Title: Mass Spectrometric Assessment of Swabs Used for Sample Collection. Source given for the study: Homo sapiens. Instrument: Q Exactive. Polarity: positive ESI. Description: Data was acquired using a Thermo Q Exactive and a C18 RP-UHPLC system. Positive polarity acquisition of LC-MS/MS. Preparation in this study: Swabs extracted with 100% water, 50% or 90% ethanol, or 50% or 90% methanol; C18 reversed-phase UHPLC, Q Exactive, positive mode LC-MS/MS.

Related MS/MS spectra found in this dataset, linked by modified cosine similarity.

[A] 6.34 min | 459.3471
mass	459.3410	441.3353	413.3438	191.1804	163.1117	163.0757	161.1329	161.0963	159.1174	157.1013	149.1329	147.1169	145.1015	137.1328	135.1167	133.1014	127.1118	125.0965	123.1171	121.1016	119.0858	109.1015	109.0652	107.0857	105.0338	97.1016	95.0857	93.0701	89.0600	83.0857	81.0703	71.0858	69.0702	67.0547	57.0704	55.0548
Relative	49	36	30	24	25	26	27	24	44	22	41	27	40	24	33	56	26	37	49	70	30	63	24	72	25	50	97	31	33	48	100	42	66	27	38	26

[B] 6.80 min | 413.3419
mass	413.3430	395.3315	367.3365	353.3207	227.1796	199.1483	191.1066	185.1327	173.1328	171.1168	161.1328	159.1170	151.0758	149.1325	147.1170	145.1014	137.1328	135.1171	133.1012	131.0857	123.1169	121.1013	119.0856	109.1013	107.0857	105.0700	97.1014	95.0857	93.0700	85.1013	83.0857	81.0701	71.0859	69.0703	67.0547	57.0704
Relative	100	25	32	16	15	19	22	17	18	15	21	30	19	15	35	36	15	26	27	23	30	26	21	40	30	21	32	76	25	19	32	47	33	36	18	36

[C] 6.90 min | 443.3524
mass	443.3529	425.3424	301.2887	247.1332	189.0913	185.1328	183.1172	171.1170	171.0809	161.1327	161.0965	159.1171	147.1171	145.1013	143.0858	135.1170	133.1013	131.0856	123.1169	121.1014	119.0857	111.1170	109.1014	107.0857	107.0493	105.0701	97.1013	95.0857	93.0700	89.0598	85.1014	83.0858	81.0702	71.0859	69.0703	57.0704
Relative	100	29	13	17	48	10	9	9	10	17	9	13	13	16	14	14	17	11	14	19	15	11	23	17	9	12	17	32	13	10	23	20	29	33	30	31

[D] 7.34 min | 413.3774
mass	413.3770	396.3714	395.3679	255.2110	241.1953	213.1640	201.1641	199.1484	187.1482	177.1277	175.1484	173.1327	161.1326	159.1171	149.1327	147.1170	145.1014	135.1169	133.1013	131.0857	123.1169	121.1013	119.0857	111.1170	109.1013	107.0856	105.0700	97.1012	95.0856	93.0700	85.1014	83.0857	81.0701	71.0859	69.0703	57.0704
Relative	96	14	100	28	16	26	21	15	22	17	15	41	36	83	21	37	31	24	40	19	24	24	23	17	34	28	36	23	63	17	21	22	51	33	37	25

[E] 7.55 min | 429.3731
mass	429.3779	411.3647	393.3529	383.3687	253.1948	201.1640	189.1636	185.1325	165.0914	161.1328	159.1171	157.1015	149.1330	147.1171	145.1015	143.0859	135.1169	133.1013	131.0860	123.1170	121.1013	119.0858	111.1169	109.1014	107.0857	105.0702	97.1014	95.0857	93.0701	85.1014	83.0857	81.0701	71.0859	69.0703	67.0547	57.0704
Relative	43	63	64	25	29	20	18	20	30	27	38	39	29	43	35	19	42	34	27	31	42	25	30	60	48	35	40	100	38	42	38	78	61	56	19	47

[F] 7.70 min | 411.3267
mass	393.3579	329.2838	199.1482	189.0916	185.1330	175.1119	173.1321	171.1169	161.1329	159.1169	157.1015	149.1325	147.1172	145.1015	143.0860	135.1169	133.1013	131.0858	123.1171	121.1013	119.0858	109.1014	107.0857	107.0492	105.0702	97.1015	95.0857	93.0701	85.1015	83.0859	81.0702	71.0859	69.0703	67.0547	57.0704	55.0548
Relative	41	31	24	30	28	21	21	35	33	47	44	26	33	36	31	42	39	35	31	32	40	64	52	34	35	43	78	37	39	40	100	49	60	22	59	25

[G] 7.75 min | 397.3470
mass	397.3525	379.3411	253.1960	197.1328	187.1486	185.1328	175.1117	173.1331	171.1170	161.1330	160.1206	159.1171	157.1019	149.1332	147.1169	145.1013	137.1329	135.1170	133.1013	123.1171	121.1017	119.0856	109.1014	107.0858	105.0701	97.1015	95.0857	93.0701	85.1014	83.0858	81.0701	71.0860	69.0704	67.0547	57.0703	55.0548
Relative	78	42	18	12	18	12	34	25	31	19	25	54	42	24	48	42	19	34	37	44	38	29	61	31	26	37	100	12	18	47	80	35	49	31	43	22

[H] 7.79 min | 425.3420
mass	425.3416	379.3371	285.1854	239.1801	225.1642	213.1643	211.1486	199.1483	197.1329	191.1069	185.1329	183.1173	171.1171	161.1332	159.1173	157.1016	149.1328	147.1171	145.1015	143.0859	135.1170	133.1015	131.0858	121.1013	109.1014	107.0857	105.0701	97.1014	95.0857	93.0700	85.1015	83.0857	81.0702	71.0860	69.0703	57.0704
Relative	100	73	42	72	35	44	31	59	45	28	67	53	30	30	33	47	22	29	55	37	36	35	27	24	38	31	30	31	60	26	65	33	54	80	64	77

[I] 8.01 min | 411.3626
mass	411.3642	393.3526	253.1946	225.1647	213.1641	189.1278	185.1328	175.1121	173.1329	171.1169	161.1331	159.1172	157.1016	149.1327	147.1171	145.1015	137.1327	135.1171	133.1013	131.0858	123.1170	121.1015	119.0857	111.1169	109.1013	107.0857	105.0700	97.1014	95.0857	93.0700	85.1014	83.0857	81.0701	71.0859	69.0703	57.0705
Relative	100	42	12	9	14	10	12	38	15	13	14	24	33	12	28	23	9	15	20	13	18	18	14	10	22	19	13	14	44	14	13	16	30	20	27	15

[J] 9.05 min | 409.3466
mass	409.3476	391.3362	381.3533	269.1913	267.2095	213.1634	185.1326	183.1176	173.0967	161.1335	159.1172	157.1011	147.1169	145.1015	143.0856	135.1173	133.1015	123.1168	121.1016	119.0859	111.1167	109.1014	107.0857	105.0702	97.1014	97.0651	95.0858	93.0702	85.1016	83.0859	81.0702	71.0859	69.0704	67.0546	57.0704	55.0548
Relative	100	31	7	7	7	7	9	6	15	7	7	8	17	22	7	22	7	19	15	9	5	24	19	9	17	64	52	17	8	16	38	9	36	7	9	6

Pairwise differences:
G to I: +14.0157, +CH2
G to B: +15.9949, +O
G to F: +13.9797, +O -H2
G to E: +32.0262, +CH4O
G to A: +62.0002, +CH2O3
I to D: +2.0148, +H2
I to C: +31.9897, +O2
I to H: +13.9793, +O -H2
J to I: +2.0161, +H2

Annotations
G: Fragment formulas: 109.1014 C8H13+, 95.0857 C7H11+, 81.0701 C6H9+. [M+H]+ of C28H44O. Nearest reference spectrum ergocalciferol, C(C=C1CC(O)CCC1=C)=C1CCCC2(C)C1CCC2C(C)C=CC(C)C(C)C; the fit is partial, so an isomer is as likely.
I: Fragments: 393.3526 C29H45+, 175.1121 C12H15O+, 157.1016 C12H13+, 147.1171 C11H15+, 95.0857 C7H11+, 81.0701 C6H9+. The ion is C29H47O+. Likely class: Steroids and steroid derivatives.
B: Best ion formula, uncertain: C28H45O2+.
F: The ion is C28H43O2+.
E: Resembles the [M+H-H2O]+ spectrum of cholestan-6-oxo-3,5-diol (LMST01010126) (CC(C)CCCC(C)C1CCC2C3CC(=O)C4(O)CC(O)CCC4(C)C3CCC12C, m/z 401.3414); the precursor differs by +C2H4. Ion formula C29H49O2+. The formula is firmer than the structure.
A: Main product ions: 107.0857 C8H11+, 95.0857 C7H11+, 81.0703 C6H9+. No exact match. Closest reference: cholestan-6-oxo-3,5-diol (LMST01010126), CC(C)CCCC(C)C1CCC2C3CC(=O)C4(O)CC(O)CCC4(C)C3CCC12C ([M+H-H2O]+ 401.3414), shifted by +58.0055 (+C2H2O2). That gives C29H47O4+. Treat the relationship as a lead only.
D: The ion is C29H49O+.
C: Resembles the [M+H-H2O]+ spectrum of 7alpha-Hydroxycholesterol (CC(C)CCCC(C)C1CCC2C3C(O)C=C4CC(O)CCC4(C)C3CCC12C, m/z 385.3465); the precursor differs by +C2H2O2. That gives C29H47O3+. Treat the relationship as a lead only.
H: The ion is C29H45O2+.
J: The ion is C29H45O+.
